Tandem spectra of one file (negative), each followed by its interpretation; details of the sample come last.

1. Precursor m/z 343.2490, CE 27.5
343.2488,1.000 "C19H35O5- precursor"
293.2114,0.025 "C18H29O3- (loss of CH6O2)"
289.1806,0.017
243.1599,0.021 "C13H23O4-"
225.1496,0.078 "C13H21O3-"
211.1340,0.018 "C12H19O3-"
193.1233,0.049
172.1060,0.023
171.1028,0.411 "C9H15O3-"
139.1129,0.020 "C9H15O-"
137.0974,0.019 "C9H13O-"
121.1024,0.066 "C9H13-"
99.0816,0.031 "C6H11O-"
Call: C19H35O5-; most likely C19H36O5 as [M-H]-. No structure assigned. Likely class: Fatty Acyls.
Candidates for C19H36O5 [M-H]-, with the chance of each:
  9,13-dihydroxy-10-methoxyoctadec-11-enoic acid, CCCCCC(O)C=CC(OC)C(O)CCCCCCCC(=O)O: 0.30
  9,12-dihydroxy-13-methoxyoctadec-10-enoic acid, CCCCCC(OC)C(O)C=CC(O)CCCCCCCC(=O)O: 0.06
  9,13-dihydroxy-12-methoxyoctadec-10-enoic acid, CCCCCC(O)C(C=CC(O)CCCCCCCC(=O)O)OC: 0.05
  something else: 0.59

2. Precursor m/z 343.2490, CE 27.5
343.2488,1.000 "C19H35O5- precursor"
293.2114,0.028 "C18H29O3- (loss of CH6O2)"
243.1598,0.060 "C13H23O4-"
226.1529,0.019
225.1495,0.175 "C13H21O3-"
211.1339,0.023 "C12H19O3-"
193.1235,0.131
171.1028,0.194 "C9H15O3-"
132.0304,0.019
125.0973,0.016 "C8H13O-"
121.1024,0.028 "C9H13-"
99.0817,0.077 "C6H11O-"
83.0502,0.012 "C5H7O-"
69.0346,0.014 "C4H5O-"
Call: C19H35O5-; most likely C19H36O5 as [M-H]-. No structure assigned.
Candidates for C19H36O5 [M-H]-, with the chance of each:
  9,13-dihydroxy-12-methoxyoctadec-10-enoic acid, CCCCCC(O)C(C=CC(O)CCCCCCCC(=O)O)OC: 0.30
  9,13-dihydroxy-10-methoxyoctadec-11-enoic acid, CCCCCC(O)C=CC(OC)C(O)CCCCCCCC(=O)O: 0.05
  12,13-dihydroxy-11-methoxy-9-octadecenoic acid, CCCCCC(O)C(O)C(C=CCCCCCCCC(=O)O)OC: 0.04
  something else: 0.61

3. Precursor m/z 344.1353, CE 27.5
179.0564,0.044 "C6H11O6-"
165.0756,0.053
164.0719,1.000 "C9H10NO2-"
147.0454,0.359 "C9H7O2-"
101.0246,0.041 "C4H5O3-"
89.0246,0.179 "C3H5O3-"
72.0091,0.111 "C2H2NO2-"
71.0139,0.166 "C3H3O2-"
59.0138,0.185 "C2H3O2-"
Call: Ion formula C15H22NO8-; adduct and structure open.
Candidates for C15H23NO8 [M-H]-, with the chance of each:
  NC(Cc1ccccc1)C(=O)OC(O)C(O)C(O)C(O)C(O)CO: 0.34
  O=C(O)C(Cc1ccccc1)NC(O)C(O)C(O)C(O)C(O)CO: 0.08
  something else: 0.58

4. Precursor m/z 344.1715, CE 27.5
344.1714,0.730 "C16H26NO7- precursor"
301.1193,0.113
284.1500,0.061 "C14H22NO5- (loss of C2H4O2)"
257.1294,0.137
227.1292,0.053 "C12H19O4-"
165.0433,0.135 "C8H7NO3-•"
133.0534,0.124 "C8H7NO-•"
132.0457,0.196 "C8H6NO-"
116.0355,0.474 "C4H6NO3-"
101.0246,0.086 "C4H5O3-"
89.0245,0.083 "C3H5O3-"
74.0248,1.000 "C2H4NO2-"
71.0138,0.107 "C3H3O2-"
59.0138,0.248 "C2H3O2-"
Call: C16H26NO7-; most likely C16H27NO7 as [M-H]-. No structure assigned. Likely class: Carboxylic acids and derivatives.
Candidates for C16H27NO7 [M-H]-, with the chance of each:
  CC(CC=CCC(C)C(O)CC(=O)NCC(=O)O)C(O)CC(=O)O (in silico): 0.13
  something else: 0.87

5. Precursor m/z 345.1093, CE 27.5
345.1092,1.000 "C17H17N2O6- precursor"
301.1192,0.174 "C16H17N2O4- (loss of CO2)"
283.1089,0.079 "C16H15N2O3- (loss of CH2O3)"
257.1297,0.211 "C15H17N2O2- (loss of C2O4)"
229.0980,0.044 "C13H13N2O2-"
215.1190,0.065 "C13H15N2O-"
214.1241,0.068 "C14H16NO-"
209.0333,0.048 "C9H7NO5-•"
165.0434,0.201 "C8H7NO3-•"
133.0537,0.241 "C8H7NO-•"
132.0457,0.343 "C8H6NO-"
124.0771,0.056 "C7H10NO-"
106.0663,0.046 "C7H8N-"
74.0248,0.042 "C2H4NO2-"
Call: C17H17N2O6-; most likely C17H18N2O6 as [M-H]-. No structure assigned.

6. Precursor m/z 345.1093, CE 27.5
345.1092,1.000 "C17H17N2O6- precursor"
301.1195,0.283 "C16H17N2O4- (loss of CO2)"
283.1091,0.100 "C16H15N2O3- (loss of CH2O3)"
257.1294,0.360 "C15H17N2O2- (loss of C2O4)"
215.1182,0.091
214.1237,0.111 "C14H16NO-"
209.0331,0.062 "C9H7NO5-•"
186.0925,0.056 "C12H12NO-"
165.0432,0.277 "C8H7NO3-•"
134.0616,0.079 "C8H8NO-"
133.0536,0.343 "C8H7NO-•"
132.0457,0.519 "C8H6NO-"
124.0771,0.099 "C7H10NO-"
106.0664,0.081 "C7H8N-"
Call: C17H17N2O6-; most likely C17H18N2O6 as [M-H]-. No structure assigned.

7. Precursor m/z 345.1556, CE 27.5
345.1564,0.912 "C16H25O8- precursor"
301.1192,0.162
257.1293,0.166
165.0923,0.176 "C10H13O2-"
165.0434,0.192
133.0538,0.138
132.0458,0.277
119.0351,0.233 "C4H7O4-"
113.0246,0.211 "C5H5O3-"
101.0245,0.392 "C4H5O3-"
89.0245,0.466 "C3H5O3-"
74.0248,0.242
71.0138,0.569 "C3H3O2-"
59.0138,1.000 "C2H3O2-"
Call: C16H25O8-; most likely C16H26O8 as [M-H]-. No structure assigned.

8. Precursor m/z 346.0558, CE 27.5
346.0558,0.141 "C10H13N5O7P- precursor"
211.0014,1.000 "C5H8O7P-"
134.0475,0.359 "C5H4N5- deprotonated adenine"
120.9699,0.061 "C2H2O4P-"
96.9697,0.130 "H2O4P- dihydrogen phosphate"
78.9591,0.558 "O3P- metaphosphate"
Call: 3'-AMP, C10H14N5O7P, [M-H]-, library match (level 2). SMILES c12ncnc(N)c1ncn2C1OC(CO)C(OP(=O)(O)O)C1O.

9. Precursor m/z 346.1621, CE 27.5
328.1516,0.250 "C14H22N3O6- (loss of H2O)"
311.1247,0.113 "C14H19N2O6- (loss of H2O + NH3)"
284.1252,0.535 "C12H18N3O5- (loss of C2H6O2)"
267.0984,1.000 "C12H15N2O5- (loss of C2H9NO2)"
223.1088,0.126 "C11H15N2O3-"
169.0984,0.107 "C8H13N2O2-"
138.0927,0.186 "C8H12NO-"
130.0876,0.600 "C6H12NO2-"
113.0359,0.074 "C4H5N2O2-"
110.0249,0.264 "C5H4NO2-"
98.0249,0.121 "C4H4NO2-"
96.0093,0.086 "C4H2NO2-"
84.0092,0.082 "C3H2NO2-"
83.0252,0.132 "C3H3N2O-"
Call: C14H24N3O7-; most likely C14H25N3O7 as [M-H]-. No structure assigned. Likely class: Polypeptides.

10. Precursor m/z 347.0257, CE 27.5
173.0093,0.888 "C6H5O6-"
142.9988,0.986 "C5H3O5-"
129.0196,0.378 "C5H5O4-"
124.9881,0.112
112.9883,1.000 "C4HO4-"
111.0090,0.347 "C5H3O3-"
99.0090,0.495 "C4H3O3-"
85.0297,0.164 "C4H5O2-"
83.0139,0.168 "C4H3O2-"
78.9592,0.127
73.0295,0.100 "C3H5O2-"
71.0139,0.697 "C3H3O2-"
59.0138,0.119 "C2H3O2-"
57.0345,0.205 "C3H5O-"
Call: Ion formula C12H11O12-; adduct and structure open.

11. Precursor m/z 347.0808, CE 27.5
347.0806,0.110 "C14H19O8S- precursor"
96.9602,1.000 "HO4S-"
Call: C14H19O8S-; most likely C14H20O8S as [M-H]-. No structure assigned.

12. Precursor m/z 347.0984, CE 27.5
161.0457,0.130 "C6H9O5-"
125.0246,0.059 "C6H5O3-"
101.0244,0.046 "C4H5O3-"
71.0138,0.070 "C3H3O2-"
59.0138,1.000 "C2H3O2-"
Call: Ion formula C14H19O10-; adduct and structure open.
Candidates, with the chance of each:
  Glucosylisomaltol, CC(=O)c1occc1OC1OC(CO)C(O)C(O)C1O as [M+CH3COO]-: 0.19
  CC(=O)OCC1OC(O)C(OC(C)=O)C(OC(C)=O)C1OC(C)=O as [M-H]-: 0.08
  Cc1occc(=O)c1OC1OC(CO)C(O)C(O)C1O as [M+CH3COO]-: 0.07
  CC(=O)OCC1OC(OC(C)=O)C(O)C(OC(C)=O)C1OC(C)=O as [M-H]-: 0.05
  CC(=O)OCC1OC(OC(C)=O)C(OC(C)=O)C(O)C1OC(C)=O as [M-H]-: 0.04
  something else: 0.57

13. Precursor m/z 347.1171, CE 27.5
347.1170,1.000 "C15H23O7S- precursor"
267.1601,0.140 "C15H23O4- (loss of SO3)"
205.1600,0.134 "C14H21O-"
155.1080,0.262 "C9H15O2-"
139.0766,0.040 "C8H11O2-"
96.9602,0.694 "HO4S-"
95.0505,0.040 "C6H7O-"
Call: Ion formula C15H23O7S-; adduct and structure open.

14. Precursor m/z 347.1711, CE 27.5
347.1710,1.000 "C16H27O8- precursor"
229.1445,0.064 "C12H21O4-"
167.1078,0.091 "C10H15O2-"
120.9968,0.076
119.0351,0.107 "C4H7O4-"
113.0246,0.128 "C5H5O3-"
101.0246,0.211 "C4H5O3-"
96.9602,0.140
89.0245,0.258 "C3H5O3-"
85.0295,0.100 "C4H5O2-"
83.0139,0.034 "C4H3O2-"
73.0295,0.034 "C3H5O2-"
71.0138,0.325 "C3H3O2-"
59.0138,0.522 "C2H3O2-"
Call: C16H27O8-; most likely C16H28O8 as [M-H]-. No structure assigned.

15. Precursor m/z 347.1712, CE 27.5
305.1603,0.046 "C14H25O7- (loss of C2H2O)"
120.9968,0.042
101.0245,0.050 "C4H5O3-"
71.0138,0.098 "C3H3O2-"
59.0138,1.000 "C2H3O2-"
Call: Ion formula C16H27O8-; adduct and structure open.

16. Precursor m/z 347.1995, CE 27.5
312.2257,0.128
311.2231,0.752 "C18H31O4- (loss of HCl)"
309.2083,0.156
297.7191,0.102
294.2167,0.159
293.2116,1.000 "C18H29O3- (loss of H3ClO)"
287.1626,0.218
265.1812,0.476 "C16H25O3- (loss of C2H7ClO)"
220.0393,0.092
211.1337,0.408 "C12H19O3-"
196.7881,0.095
155.1073,0.118 "C9H15O2-"
61.9884,0.219
59.0138,0.466 "C2H3O2-"
Call: Ion formula C18H32ClO4-; adduct and structure open. Likely class: Fatty Acyls.

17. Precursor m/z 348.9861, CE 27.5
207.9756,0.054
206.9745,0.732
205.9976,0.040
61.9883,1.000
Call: Unassigned.

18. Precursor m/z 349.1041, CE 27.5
349.1040,1.000 "C16H17N2O7- precursor"
331.0934,0.466 "C16H15N2O6- (loss of H2O)"
287.1036,0.432 "C15H15N2O4- (loss of CH2O3)"
271.0718,0.220 "C14H11N2O4- (loss of C2H6O3)"
261.1243,0.156 "C14H17N2O3- (loss of C2O4)"
259.0720,0.259 "C13H11N2O4- (loss of C3H6O3)"
245.0931,0.126 "C13H13N2O3-"
244.0488,0.118 "C12H8N2O4-•"
233.0930,0.731 "C12H13N2O3-"
218.1186,0.325 "C13H16NO2-"
191.0463,0.237 "C9H7N2O3-"
190.0874,0.258 "C11H12NO2-"
164.0354,0.264 "C8H6NO3-"
82.0299,0.127 "C4H4NO-"
Call: C16H17N2O7-; most likely C16H18N2O7 as [M-H]-. No structure assigned.

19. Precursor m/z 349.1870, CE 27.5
349.1867,1.000 "C16H29O8- precursor"
188.1376,0.037
187.1340,0.506 "C10H19O3-"
169.1235,0.049 "C10H17O2-"
163.0401,0.028 "C9H7O3-"
141.1287,0.264 "C9H17O-"
119.0352,0.055 "C4H7O4-"
113.0246,0.074 "C5H5O3-"
101.0245,0.121 "C4H5O3-"
89.0245,0.124 "C3H5O3-"
85.0295,0.038 "C4H5O2-"
72.9931,0.029 "C2HO3-"
71.0138,0.186 "C3H3O2-"
59.0138,0.291 "C2H3O2-"
Call: Ion formula C16H29O8-; adduct and structure open.

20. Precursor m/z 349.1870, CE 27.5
307.1763,0.207
161.0458,0.100 "C6H9O5-"
113.0247,0.069 "C5H5O3-"
101.0245,0.127 "C4H5O3-"
98.9562,0.093
96.9602,0.056
85.0296,0.090 "C4H5O2-"
73.0295,0.055 "C3H5O2-"
71.0139,0.184 "C3H3O2-"
59.0138,1.000 "C2H3O2-"
Call: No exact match. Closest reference: 2-(hydroxymethyl)-6-[[(1R,4S)-2,2,4-trimethyl-3-oxabicyclo[2.2.2]octan-5-yl]oxy]oxane-3,4,5-triol, CC1(C)OC2(C)CCC1CC2OC1OC(CO)C(O)C(O)C1O ([M+CH3COO]- 391.1974), shifted by -42.0106 (-C2H2O). That gives C14H26O6 ([M+CH3COO]-). The link is tentative.

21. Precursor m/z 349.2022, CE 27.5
271.1703,0.052 "C18H23O2- (loss of C2H6O3)"
61.9883,0.047
59.0138,1.000 "C2H3O2-"
Call: Ion formula C20H29O5-; adduct and structure open.
Candidates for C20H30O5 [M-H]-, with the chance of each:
  CCC=CCC1=C(CCCCC(CCC(=O)O)OC(C)=O)CCC1=O: 0.13
  something else: 0.87

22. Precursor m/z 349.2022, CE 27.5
133.0148,0.068 "C4H5O5-"
71.0139,0.073 "C3H3O2-"
61.9883,0.096
59.0138,1.000 "C2H3O2-"
Call: Ion formula C20H29O5-; adduct and structure open.
Candidates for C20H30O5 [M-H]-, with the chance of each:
  CCC=CCC1=C(CCCCC(CCC(=O)O)OC(C)=O)CCC1=O: 0.13
  something else: 0.87

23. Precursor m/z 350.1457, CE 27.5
288.1536,0.081
287.1500,1.000
227.1289,0.224 "C12H19O4-"
209.1181,0.045 "C12H17O3-"
61.9883,0.960
59.0138,0.390 "C2H3O2-"
Call: Precursor ion composition C14H24NO9-; no structure assigned.

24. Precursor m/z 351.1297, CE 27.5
351.1292,0.799 "C14H23O10- precursor"
249.0615,0.142 "C9H13O8-"
191.0563,0.404 "C7H11O6-"
173.0458,0.111 "C7H9O5-"
135.0456,0.110 "C8H7O2-"
133.0298,0.235 "C8H5O2-"
113.0246,0.180 "C5H5O3-"
101.0610,1.000 "C5H9O2-"
99.0089,0.105 "C4H3O3-"
93.0348,0.157 "C6H5O-"
85.0296,0.206 "C4H5O2-"
75.0088,0.163 "C2H3O3-"
71.0138,0.158 "C3H3O2-"
59.0138,0.198 "C2H3O2-"
Call: C14H23O10-; most likely C14H24O10 as [M-H]-. No structure assigned.

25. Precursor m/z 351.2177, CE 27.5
351.2177,1.000 "C20H31O5- precursor"
263.1646,0.028 "C16H23O3- (loss of C4H8O2)"
237.1504,0.029 "C14H21O3-"
155.0716,0.048 "C8H11O3-"
139.0768,0.040 "C8H11O2-"
135.0453,0.039 "C8H7O2-"
133.0295,0.039 "C8H5O2-"
123.0816,0.060 "C8H11O-"
111.0816,0.036 "C7H11O-"
99.0453,0.139 "C5H7O2-"
95.0504,0.038 "C6H7O-"
69.0345,0.057 "C4H5O-"
59.0138,0.182 "C2H3O2-"
57.0344,0.066 "C3H5O-"
Call: Ion formula C20H31O5-; adduct and structure open.

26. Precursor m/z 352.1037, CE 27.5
352.1017,0.256 "C16H18NO8- precursor"
233.0453,0.377 "C12H9O5-"
205.0506,0.246 "C11H9O4-"
191.0562,1.000 "C7H11O6-"
189.0042,0.185 "C6H5O7-"
160.0405,0.231 "C9H6NO2-"
147.0330,0.174 "C8H5NO2-•"
146.0250,0.241
127.0038,0.183 "C5H3O4-"
111.0088,0.212 "C5H3O3-"
85.0295,0.145 "C4H5O2-"
73.0295,0.231 "C3H5O2-"
71.0138,0.148 "C3H3O2-"
59.0138,0.437 "C2H3O2-"
Call: Ion formula C16H18NO8-; adduct and structure open.

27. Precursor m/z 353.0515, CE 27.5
191.0563,0.349
189.0041,0.873 "C6H5O7-"
142.9989,0.070 "C5H3O5-"
127.0039,1.000 "C5H3O4-"
99.0089,0.404 "C4H3O3-"
83.0139,0.378 "C4H3O2-"
73.0295,0.656 "C3H5O2-"
71.0137,0.043 "C3H3O2-"
57.0345,0.092 "C3H5O-"
Call: C15H13O10-; most likely C15H14O10 as [M-H]-. No structure assigned. Likely class: Carboxylic acids and derivatives.
Candidates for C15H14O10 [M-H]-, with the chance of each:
  O=C(O)CC(O)(C(=O)O)C(OC(=O)C=Cc1ccc(O)cc1)C(=O)O: 0.44
  something else: 0.56

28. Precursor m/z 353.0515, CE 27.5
191.0562,0.386
189.0042,0.955 "C6H5O7-"
142.9989,0.052 "C5H3O5-"
127.0039,1.000 "C5H3O4-"
99.0089,0.444 "C4H3O3-"
83.0139,0.447 "C4H3O2-"
73.0295,0.696 "C3H5O2-"
71.0138,0.049 "C3H3O2-"
57.0345,0.110 "C3H5O-"
Call: C15H13O10-; most likely C15H14O10 as [M-H]-. No structure assigned.
Candidates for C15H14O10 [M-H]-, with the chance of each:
  O=C(O)CC(O)(C(=O)O)C(OC(=O)C=Cc1ccc(O)cc1)C(=O)O: 0.44
  something else: 0.56

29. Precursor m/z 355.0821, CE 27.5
355.0820,0.501 "C19H15O7- precursor"
325.0714,0.113 "C18H13O6- (loss of CH2O)"
193.0507,1.000 "C10H9O4-"
178.0272,0.581 "C9H6O4-•"
175.0398,0.090 "C10H7O3-"
174.0175,0.129 "C6H6O6-•"
161.0247,0.425 "C9H5O3-"
150.0326,0.112 "C8H6O3-•"
149.0248,0.108 "C8H5O3-"
146.0463,0.150
134.0376,0.358 "C8H6O2-•"
133.0299,0.254 "C8H5O2-"
121.0298,0.109 "C7H5O2-"
61.9883,0.136
Call: Ion formula C19H15O7-; adduct and structure open.

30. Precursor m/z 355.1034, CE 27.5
355.1034,0.483 "C16H19O9- precursor"
194.0540,0.061
193.0506,1.000 "C10H9O4-"
149.0609,0.068 "C9H9O2-"
149.0246,0.196 "C8H5O3-"
Call: C16H19O9-; most likely C16H20O9 as [M-H]-. No structure assigned.

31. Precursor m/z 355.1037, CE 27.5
355.1034,0.077 "C16H19O9- precursor"
217.0506,0.057 "C12H9O4-"
193.0502,0.188 "C10H9O4-"
176.0437,0.065
175.0401,1.000 "C10H7O3-"
160.0167,0.641
134.0376,0.106 "C8H6O2-•"
132.0218,0.142
71.0138,0.045 "C3H3O2-"
59.0137,0.100 "C2H3O2-"
Call: C16H19O9-; most likely C16H20O9 as [M-H]-. No structure assigned.
Candidates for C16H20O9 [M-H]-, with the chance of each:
  COc1cc(C=CC(=O)OC2C(O)OC(CO)C(O)C2O)ccc1O: 0.47
  HY-N2723, COc1cc(C=CC(=O)OCC2OC(O)C(O)C(O)C2O)ccc1O: 0.04
  Feruloyl Hexoside, COc1cc(C=CC(=O)OC2OC(CO)C(O)C(O)C2O)ccc1O: 0.04
  something else: 0.45

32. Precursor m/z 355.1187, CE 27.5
311.1862,0.535
237.1859,0.291
209.1913,0.092
203.0719,0.099 "C12H11O3-"
194.0538,0.093
193.0507,0.960 "C10H9O4-"
174.0172,0.874 "C6H6O6-•"
134.0377,1.000 "C8H6O2-•"
131.0464,0.093
112.9882,0.143 "C4HO4-"
99.0090,0.117 "C4H3O3-"
71.0139,0.091 "C3H3O2-"
61.9882,0.158
59.0138,0.265 "C2H3O2-"
Call: Ion formula C20H19O6-; adduct and structure open.

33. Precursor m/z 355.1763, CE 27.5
355.1760,1.000 "C18H27O7- precursor"
325.1657,0.250 "C17H25O6- (loss of CH2O)"
293.1761,0.063 "C17H25O4- (loss of CH2O3)"
281.1396,0.231 "C15H21O5- (loss of C3H6O2)"
237.1855,0.056 "C15H25O2-"
209.1913,0.085 "C14H25O-"
181.1598,0.103 "C12H21O-"
174.0163,0.064
173.0093,0.740 "C6H5O6-"
154.9988,0.603
142.9987,0.244 "C5H3O5-"
124.9880,0.109
83.0140,0.110 "C4H3O2-"
71.0138,0.111 "C3H3O2-"
Call: The ion is best explained as C18H27O7-.

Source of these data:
Study organism: Coriandrum sativum
Acquired on: Q Exactive
Dataset: Reference metabolome of Coriandrum sativum, several tissues, redundant spectra removed
